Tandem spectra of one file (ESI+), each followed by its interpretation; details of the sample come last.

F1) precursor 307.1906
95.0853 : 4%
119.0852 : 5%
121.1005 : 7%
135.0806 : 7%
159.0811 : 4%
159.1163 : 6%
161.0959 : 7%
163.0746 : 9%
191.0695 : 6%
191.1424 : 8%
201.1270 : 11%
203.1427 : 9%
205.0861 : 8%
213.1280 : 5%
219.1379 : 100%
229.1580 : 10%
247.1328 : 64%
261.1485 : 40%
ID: Composition C18H27O4+; not identified further. Eluted at 639 s.
Peak formulas, by exact mass: m/z 95.0853 C7H11+; m/z 119.0852 C9H11+; m/z 121.1005 C9H13+; m/z 135.0806 C9H11O+; m/z 159.1163 C12H15+; m/z 161.0959 C11H13O+; m/z 163.0746 C10H11O2+; m/z 191.0695 C11H11O3+; m/z 191.1424 C13H19O+; m/z 201.1270 C14H17O+; m/z 203.1427 C14H19O+; m/z 205.0861 C12H13O3+; m/z 219.1379 C14H19O2+ loss of C4H8O2; m/z 229.1580 C16H21O+ loss of C2H6O3; m/z 247.1328 C15H19O3+ loss of C3H8O; m/z 261.1485 C16H21O3+ loss of C2H6O

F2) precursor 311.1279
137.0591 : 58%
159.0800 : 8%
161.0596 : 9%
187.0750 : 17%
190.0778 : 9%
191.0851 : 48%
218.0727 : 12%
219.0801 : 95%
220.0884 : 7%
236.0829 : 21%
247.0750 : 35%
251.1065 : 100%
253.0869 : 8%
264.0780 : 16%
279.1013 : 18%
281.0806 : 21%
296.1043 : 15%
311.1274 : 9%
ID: Composition C19H19O4+; not identified further. Eluted at 638 s.
Peak formulas, by exact mass: m/z 137.0591 C8H9O2+; m/z 159.0800 C11H11O+; m/z 161.0596 C10H9O2+; m/z 187.0750 C12H11O2+; m/z 191.0851 C15H11+; m/z 218.0727 C16H10O+•; m/z 219.0801 C16H11O+ loss of C3H8O3; m/z 236.0829 C16H12O2+•; m/z 247.0750 C17H11O2+ loss of C2H8O2; m/z 251.1065 C17H15O2+ loss of C2H4O2; m/z 264.0780 C17H12O3+•; m/z 279.1013 C18H15O3+ loss of CH4O; m/z 281.0806 C17H13O4+ loss of C2H6; m/z 296.1043 C18H16O4+•; m/z 311.1274 precursor

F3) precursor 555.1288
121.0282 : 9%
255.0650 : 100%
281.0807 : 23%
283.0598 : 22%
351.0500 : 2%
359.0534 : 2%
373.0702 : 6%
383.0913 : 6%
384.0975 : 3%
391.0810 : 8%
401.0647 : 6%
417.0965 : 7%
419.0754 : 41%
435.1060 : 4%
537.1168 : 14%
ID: Likely formula C31H22O10 ([M+H]+, ion C31H23O10+). Eluted at 713 s.
Peak formulas, by exact mass: m/z 121.0282 C7H5O2+; m/z 255.0650 C15H11O4+; m/z 281.0807 C17H13O4+; m/z 283.0598 C16H11O5+; m/z 373.0702 C22H13O6+; m/z 383.0913 C24H15O5+; m/z 391.0810 C22H15O7+; m/z 401.0647 C23H13O7+; m/z 417.0965 C24H17O7+; m/z 419.0754 C23H15O8+; m/z 435.1060 C24H19O8+; m/z 537.1168 C31H21O9+ loss of H2O

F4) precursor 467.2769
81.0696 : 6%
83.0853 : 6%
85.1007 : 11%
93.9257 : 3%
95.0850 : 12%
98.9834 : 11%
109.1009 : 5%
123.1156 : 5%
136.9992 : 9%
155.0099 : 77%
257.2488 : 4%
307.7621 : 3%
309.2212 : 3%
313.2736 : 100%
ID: Composition C22H44O8P+; not identified further. Likely class: Glycerophospholipids. Eluted at 798 s.
Peak formulas, by exact mass: m/z 81.0696 C6H9+; m/z 83.0853 C6H11+; m/z 85.1007 C6H13+; m/z 95.0850 C7H11+; m/z 98.9834 H4O4P+; m/z 109.1009 C8H13+; m/z 123.1156 C9H15+; m/z 136.9992 C3H6O4P+; m/z 155.0099 C3H8O5P+; m/z 313.2736 C19H37O3+

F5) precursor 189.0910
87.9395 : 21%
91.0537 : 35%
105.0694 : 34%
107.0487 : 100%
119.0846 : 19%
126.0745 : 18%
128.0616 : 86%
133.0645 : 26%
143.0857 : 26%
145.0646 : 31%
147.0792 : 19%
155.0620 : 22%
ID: Composition C12H13O2+; not identified further. Eluted at 687 s.
Peak formulas, by exact mass: m/z 91.0537 C7H7+ loss of C5H6O2; m/z 105.0694 C8H9+ loss of C4H4O2; m/z 107.0487 C7H7O+ loss of C5H6O; m/z 119.0846 C9H11+ loss of C3H2O2; m/z 128.0616 C10H8+•; m/z 133.0645 C9H9O+ loss of C3H4O; m/z 143.0857 C11H11+ loss of CH2O2; m/z 145.0646 C10H9O+ loss of C2H4O; m/z 147.0792 C10H11O+ loss of C2H2O

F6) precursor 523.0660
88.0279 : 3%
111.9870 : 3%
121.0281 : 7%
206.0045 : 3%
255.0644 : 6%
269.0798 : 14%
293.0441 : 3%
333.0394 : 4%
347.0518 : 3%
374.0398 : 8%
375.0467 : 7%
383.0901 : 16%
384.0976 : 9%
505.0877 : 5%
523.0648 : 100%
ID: Unknown. Eluted at 798 s.

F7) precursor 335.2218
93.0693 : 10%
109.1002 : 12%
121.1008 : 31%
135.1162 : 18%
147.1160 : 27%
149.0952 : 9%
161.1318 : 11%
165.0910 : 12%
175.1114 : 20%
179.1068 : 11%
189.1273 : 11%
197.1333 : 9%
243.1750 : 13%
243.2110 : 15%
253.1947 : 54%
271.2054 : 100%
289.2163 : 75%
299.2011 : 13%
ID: Likely formula C20H30O4 ([M+H]+, ion C20H31O4+). Eluted at 633 s.
Possible structures for C20H30O4 [M+H]+ (probability): C=CC1(C)CC(O)C2(CCC3C(C)(C(=O)O)CCCC3(C)C2=O)C1, p=11%; 8alpha-8-Hydroxy-12-oxo-13-abieten-18-oic acid, CC(C)C1=CC2(O)CCC3C(C)(C(=O)O)CCCC3(C)C2CC1=O, p=5%; CC1C(=O)C23CCC4C(C)(C(=O)O)CCCC4(C)C2(O)CCC1C3, p=4%; something else, p=80%
Peak formulas, by exact mass: m/z 93.0693 C7H9+; m/z 109.1002 C8H13+; m/z 121.1008 C9H13+; m/z 135.1162 C10H15+; m/z 147.1160 C11H15+; m/z 149.0952 C10H13O+; m/z 161.1318 C12H17+; m/z 165.0910 C10H13O2+; m/z 175.1114 C12H15O+; m/z 179.1068 C11H15O2+; m/z 189.1273 C13H17O+; m/z 243.2110 C18H27+ loss of C2H4O4; m/z 253.1947 C19H25+ loss of CH6O4; m/z 271.2054 C19H27O+ loss of CH2O2 + H2O; m/z 289.2163 C19H29O2+ loss of CH2O2

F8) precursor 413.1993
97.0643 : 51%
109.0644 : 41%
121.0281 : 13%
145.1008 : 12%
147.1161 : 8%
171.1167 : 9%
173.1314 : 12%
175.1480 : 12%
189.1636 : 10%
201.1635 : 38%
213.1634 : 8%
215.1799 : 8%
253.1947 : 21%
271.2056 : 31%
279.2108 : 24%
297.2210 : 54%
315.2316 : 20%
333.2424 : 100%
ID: Likely formula C21H32O6S ([M+H]+, ion C21H33O6S+). Likely class: Steroids and steroid derivatives. Eluted at 698 s.
Peak formulas, by exact mass: m/z 97.0643 C6H9O+; m/z 109.0644 C7H9O+; m/z 121.0281 C7H5O2+; m/z 145.1008 C11H13+; m/z 147.1161 C11H15+; m/z 171.1167 C13H15+; m/z 173.1314 C13H17+; m/z 175.1480 C13H19+; m/z 189.1636 C14H21+; m/z 201.1635 C15H21+; m/z 213.1634 C16H21+; m/z 253.1947 C19H25+; m/z 271.2056 C19H27O+; m/z 315.2316 C21H31O2+ loss of H2O4S; m/z 333.2424 C21H33O3+ loss of SO3

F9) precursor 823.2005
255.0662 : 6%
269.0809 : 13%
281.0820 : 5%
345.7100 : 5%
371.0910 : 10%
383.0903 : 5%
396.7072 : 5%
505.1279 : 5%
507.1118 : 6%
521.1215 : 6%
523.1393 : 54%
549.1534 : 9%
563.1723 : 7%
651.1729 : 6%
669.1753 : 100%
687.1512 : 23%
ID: Unknown. Eluted at 663 s.

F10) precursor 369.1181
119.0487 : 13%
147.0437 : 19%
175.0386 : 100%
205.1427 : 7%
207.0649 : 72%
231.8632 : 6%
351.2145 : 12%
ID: Composition C17H21O9+; not identified further. Likely class: Cinnamic acids and derivatives. Eluted at 639 s.
Peak formulas, by exact mass: m/z 119.0487 C8H7O+; m/z 147.0437 C9H7O2+; m/z 175.0386 C10H7O3+; m/z 207.0649 C11H11O4+

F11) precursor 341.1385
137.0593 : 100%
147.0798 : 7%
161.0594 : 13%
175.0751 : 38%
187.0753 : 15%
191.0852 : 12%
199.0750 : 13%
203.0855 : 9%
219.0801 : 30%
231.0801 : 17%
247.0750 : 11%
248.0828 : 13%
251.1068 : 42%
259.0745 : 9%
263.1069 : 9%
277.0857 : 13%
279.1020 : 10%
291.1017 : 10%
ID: Composition C20H21O5+; not identified further. Eluted at 640 s.
Possible structures for C20H22O6 [M+H-H2O]+ (probability): Dehydrodiconiferyl alcohol, COc1cc(C2Oc3c(OC)cc(C=CCO)cc3C2CO)ccc1O, p=10%; COc1cc(C2Oc3cc(C=CCO)cc(OC)c3C2CO)ccc1O, p=3%; something else, p=87%
Peak formulas, by exact mass: m/z 137.0593 C8H9O2+; m/z 147.0798 C10H11O+; m/z 161.0594 C10H9O2+; m/z 175.0751 C11H11O2+; m/z 187.0753 C12H11O2+; m/z 191.0852 C15H11+; m/z 199.0750 C13H11O2+; m/z 203.0855 C16H11+; m/z 219.0801 C16H11O+; m/z 231.0801 C17H11O+; m/z 247.0750 C17H11O2+ loss of C3H10O3; m/z 248.0828 C17H12O2+•; m/z 251.1068 C17H15O2+ loss of C3H6O3; m/z 259.0745 C18H11O2+ loss of C2H10O3; m/z 277.0857 C18H13O3+ loss of C2H8O2; m/z 291.1017 C19H15O3+ loss of CH6O2

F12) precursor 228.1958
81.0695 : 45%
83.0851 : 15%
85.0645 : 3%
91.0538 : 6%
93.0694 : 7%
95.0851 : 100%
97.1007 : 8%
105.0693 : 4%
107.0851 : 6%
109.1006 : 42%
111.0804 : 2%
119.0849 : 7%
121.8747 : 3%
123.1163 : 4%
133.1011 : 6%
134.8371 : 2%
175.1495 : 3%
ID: Composition C13H26NO2+; not identified further. Eluted at 775 s.
Peak formulas, by exact mass: m/z 81.0695 C6H9+; m/z 83.0851 C6H11+; m/z 91.0538 C7H7+; m/z 93.0694 C7H9+; m/z 95.0851 C7H11+; m/z 97.1007 C7H13+; m/z 107.0851 C8H11+; m/z 109.1006 C8H13+; m/z 119.0849 C9H11+; m/z 133.1011 C10H13+ loss of C3H13NO2

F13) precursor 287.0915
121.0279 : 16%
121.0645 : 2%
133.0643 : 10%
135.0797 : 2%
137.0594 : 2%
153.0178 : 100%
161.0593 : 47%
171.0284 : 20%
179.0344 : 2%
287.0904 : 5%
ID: Putatively isosakuranetin (C16H14O5, [M+H]+): COc1ccc(C2CC(=O)c3c(O)cc(O)cc3O2)cc1. Class: Phenylpropanoids and polyketides / Flavonoids. Eluted at 645 s.
Peak formulas, by exact mass: m/z 121.0645 C8H9O+; m/z 133.0643 C9H9O+; m/z 135.0797 C9H11O+; m/z 137.0594 C8H9O2+; m/z 153.0178 C7H5O4+; m/z 161.0593 C10H9O2+; m/z 171.0284 C7H7O5+; m/z 287.0904 precursor

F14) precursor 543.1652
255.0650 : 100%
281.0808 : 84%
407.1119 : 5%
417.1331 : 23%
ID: C23H29ClFN4O8+ fits the precursor and fragments; [M+H]+ of C23H28ClFN4O8. Structure not assigned. Eluted at 734 s.

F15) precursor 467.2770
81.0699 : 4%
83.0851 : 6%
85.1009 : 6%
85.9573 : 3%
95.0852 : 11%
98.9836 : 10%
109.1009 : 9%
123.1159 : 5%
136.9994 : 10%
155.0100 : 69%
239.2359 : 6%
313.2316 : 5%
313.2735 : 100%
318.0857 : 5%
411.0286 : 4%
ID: Composition C22H44O8P+; not identified further. Likely class: Glycerophospholipids. Eluted at 794 s.
Peak formulas, by exact mass: m/z 81.0699 C6H9+; m/z 83.0851 C6H11+; m/z 85.1009 C6H13+; m/z 95.0852 C7H11+; m/z 98.9836 H4O4P+; m/z 109.1009 C8H13+; m/z 123.1159 C9H15+; m/z 136.9994 C3H6O4P+; m/z 155.0100 C3H8O5P+; m/z 239.2359 C16H31O+; m/z 313.2735 C19H37O3+

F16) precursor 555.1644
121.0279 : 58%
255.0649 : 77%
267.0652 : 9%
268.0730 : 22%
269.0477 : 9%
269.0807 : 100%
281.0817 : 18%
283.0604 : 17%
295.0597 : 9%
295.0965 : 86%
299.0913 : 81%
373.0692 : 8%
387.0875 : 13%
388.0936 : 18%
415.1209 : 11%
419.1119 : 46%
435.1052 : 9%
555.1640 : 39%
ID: Not annotated. Eluted at 705 s.

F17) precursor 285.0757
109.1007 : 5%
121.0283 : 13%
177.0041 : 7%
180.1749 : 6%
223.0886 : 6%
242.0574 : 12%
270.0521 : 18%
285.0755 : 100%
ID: Likely formula C16H12O5 ([M+H]+, ion C16H13O5+). Likely class: Flavonoids. Eluted at 723 s.
Peak formulas, by exact mass: m/z 121.0283 C7H5O2+; m/z 242.0574 C14H10O4+•; m/z 270.0521 C15H10O5+•; m/z 285.0755 precursor

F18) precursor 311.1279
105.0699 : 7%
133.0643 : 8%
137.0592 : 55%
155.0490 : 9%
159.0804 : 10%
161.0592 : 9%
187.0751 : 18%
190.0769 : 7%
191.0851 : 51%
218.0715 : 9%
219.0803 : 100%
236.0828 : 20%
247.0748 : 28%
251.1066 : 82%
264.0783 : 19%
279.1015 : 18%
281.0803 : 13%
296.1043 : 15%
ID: Composition C19H19O4+; not identified further. Eluted at 634 s.
Peak formulas, by exact mass: m/z 105.0699 C8H9+; m/z 133.0643 C9H9O+; m/z 137.0592 C8H9O2+; m/z 155.0490 C11H7O+; m/z 159.0804 C11H11O+; m/z 161.0592 C10H9O2+; m/z 187.0751 C12H11O2+; m/z 191.0851 C15H11+; m/z 219.0803 C16H11O+ loss of C3H8O3; m/z 236.0828 C16H12O2+•; m/z 247.0748 C17H11O2+ loss of C2H8O2; m/z 251.1066 C17H15O2+ loss of C2H4O2; m/z 264.0783 C17H12O3+•; m/z 279.1015 C18H15O3+ loss of CH4O; m/z 281.0803 C17H13O4+ loss of C2H6; m/z 296.1043 C18H16O4+•

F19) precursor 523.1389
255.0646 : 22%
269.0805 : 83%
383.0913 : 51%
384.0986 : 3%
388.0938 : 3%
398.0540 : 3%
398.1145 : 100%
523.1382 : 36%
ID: Precursor ion composition C31H23O8+; no structure assigned. Eluted at 714 s.
Peak formulas, by exact mass: m/z 255.0646 C15H11O4+; m/z 269.0805 C16H13O4+; m/z 383.0913 C24H15O5+; m/z 398.1145 C25H18O5+•; m/z 523.1382 precursor

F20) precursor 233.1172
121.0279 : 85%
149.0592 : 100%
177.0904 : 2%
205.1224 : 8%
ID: Composition C14H17O3+; not identified further. Likely class: Organooxygen compounds. Eluted at 775 s.
Peak formulas, by exact mass: m/z 121.0279 C7H5O2+; m/z 149.0592 C9H9O2+ loss of C5H8O; m/z 205.1224 C13H17O2+ loss of CO

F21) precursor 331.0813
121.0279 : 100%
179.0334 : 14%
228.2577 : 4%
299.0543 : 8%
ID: Composition C17H15O7+; not identified further. Eluted at 730 s.
Peak formulas, by exact mass: m/z 121.0279 C7H5O2+; m/z 179.0334 C9H7O4+; m/z 299.0543 C16H11O6+ loss of CH4O

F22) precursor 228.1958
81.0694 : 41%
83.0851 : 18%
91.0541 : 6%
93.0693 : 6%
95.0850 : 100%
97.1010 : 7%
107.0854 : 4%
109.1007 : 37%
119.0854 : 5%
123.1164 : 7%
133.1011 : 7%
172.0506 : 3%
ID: Composition C13H26NO2+; not identified further. Eluted at 782 s.
Peak formulas, by exact mass: m/z 81.0694 C6H9+; m/z 83.0851 C6H11+; m/z 91.0541 C7H7+; m/z 93.0693 C7H9+; m/z 95.0850 C7H11+; m/z 97.1010 C7H13+; m/z 109.1007 C8H13+; m/z 119.0854 C9H11+; m/z 123.1164 C9H15+; m/z 133.1011 C10H13+ loss of C3H13NO2

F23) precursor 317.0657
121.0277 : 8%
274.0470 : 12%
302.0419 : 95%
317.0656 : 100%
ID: Composition C16H13O7+; not identified further. Eluted at 670 s.
Peak formulas, by exact mass: m/z 121.0277 C7H5O2+; m/z 274.0470 C14H10O6+•; m/z 302.0419 C15H10O7+•; m/z 317.0656 precursor

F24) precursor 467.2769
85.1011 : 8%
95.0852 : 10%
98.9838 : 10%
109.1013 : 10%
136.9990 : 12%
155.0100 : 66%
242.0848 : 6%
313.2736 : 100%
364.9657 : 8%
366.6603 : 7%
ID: Composition C22H44O8P+; not identified further. Likely class: Glycerophospholipids. Eluted at 791 s.
Peak formulas, by exact mass: m/z 85.1011 C6H13+; m/z 95.0852 C7H11+; m/z 98.9838 H4O4P+; m/z 109.1013 C8H13+; m/z 136.9990 C3H6O4P+; m/z 155.0100 C3H8O5P+; m/z 313.2736 C19H37O3+

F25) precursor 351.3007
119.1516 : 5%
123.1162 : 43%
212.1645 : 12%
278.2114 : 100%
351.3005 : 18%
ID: Likely formula C21H38N2O2 ([M+H]+, ion C21H39N2O2+). Eluted at 725 s.
Possible structures for C21H38N2O2 [M+H]+ (probability): CCCCCCCCC1CC(=O)N(C2CC(C)(C)NC(C)(C)C2)C1=O, p=23%; CCC1C(=O)N(C2CC(C)(C)NC(C)(C)C2)C(=O)C1C(C)(CC)CC, p=5%; CCC(C)(C)CC1C(=O)N(C2CC(C)(C)NC(C)(C)C2)C(=O)C1(C)C, p=4%; something else, p=68%
Peak formulas, by exact mass: m/z 123.1162 C9H15+; m/z 212.1645 C12H22NO2+; m/z 278.2114 C17H28NO2+ loss of C4H11N; m/z 351.3005 precursor

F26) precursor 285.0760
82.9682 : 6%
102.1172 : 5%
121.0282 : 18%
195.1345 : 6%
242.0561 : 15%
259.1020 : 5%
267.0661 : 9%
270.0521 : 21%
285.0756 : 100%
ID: Likely formula C16H12O5 ([M+H]+, ion C16H13O5+). Likely class: Flavonoids. Eluted at 716 s.
Peak formulas, by exact mass: m/z 121.0282 C7H5O2+; m/z 242.0561 C14H10O4+•; m/z 270.0521 C15H10O5+•; m/z 285.0756 precursor

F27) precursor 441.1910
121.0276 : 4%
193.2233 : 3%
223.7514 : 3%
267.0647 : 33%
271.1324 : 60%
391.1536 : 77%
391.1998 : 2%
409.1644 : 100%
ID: Likely formula C25H28O7 ([M+H]+, ion C25H29O7+). Eluted at 646 s.
Peak formulas, by exact mass: m/z 267.0647 C16H11O4+; m/z 271.1324 C17H19O3+; m/z 391.1536 C24H23O5+ loss of CH6O2; m/z 409.1644 C24H25O6+ loss of CH4O

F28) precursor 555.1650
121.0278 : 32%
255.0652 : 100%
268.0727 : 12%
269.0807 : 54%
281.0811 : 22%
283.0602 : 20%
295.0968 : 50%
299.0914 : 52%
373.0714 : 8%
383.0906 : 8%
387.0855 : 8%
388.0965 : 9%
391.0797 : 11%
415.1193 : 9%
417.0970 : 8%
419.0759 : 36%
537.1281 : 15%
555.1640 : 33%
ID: No annotation. Eluted at 708 s.

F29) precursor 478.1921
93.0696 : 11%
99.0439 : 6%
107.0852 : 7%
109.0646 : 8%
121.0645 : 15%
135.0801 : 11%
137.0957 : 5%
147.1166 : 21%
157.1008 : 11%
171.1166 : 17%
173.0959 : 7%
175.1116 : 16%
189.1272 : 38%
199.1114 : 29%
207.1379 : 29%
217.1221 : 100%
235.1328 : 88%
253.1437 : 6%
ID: Ion formula probably C20H32NO12+. Eluted at 635 s.
Peak formulas, by exact mass: m/z 93.0696 C7H9+; m/z 99.0439 C5H7O2+; m/z 107.0852 C8H11+; m/z 109.0646 C7H9O+; m/z 121.0645 C8H9O+; m/z 135.0801 C9H11O+; m/z 137.0957 C9H13O+; m/z 147.1166 C11H15+; m/z 157.1008 C12H13+; m/z 171.1166 C13H15+; m/z 173.0959 C12H13O+; m/z 175.1116 C12H15O+; m/z 189.1272 C13H17O+; m/z 199.1114 C14H15O+; m/z 207.1379 C13H19O2+; m/z 217.1221 C14H17O2+; m/z 235.1328 C14H19O3+; m/z 253.1437 C14H21O4+

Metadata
Species: Sorghum bicolor
Instrument: Orbitrap Fusion
Method: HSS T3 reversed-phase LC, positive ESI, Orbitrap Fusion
Material: root
Strain: accession PI56
Project: Sorghum Root Metabolomics
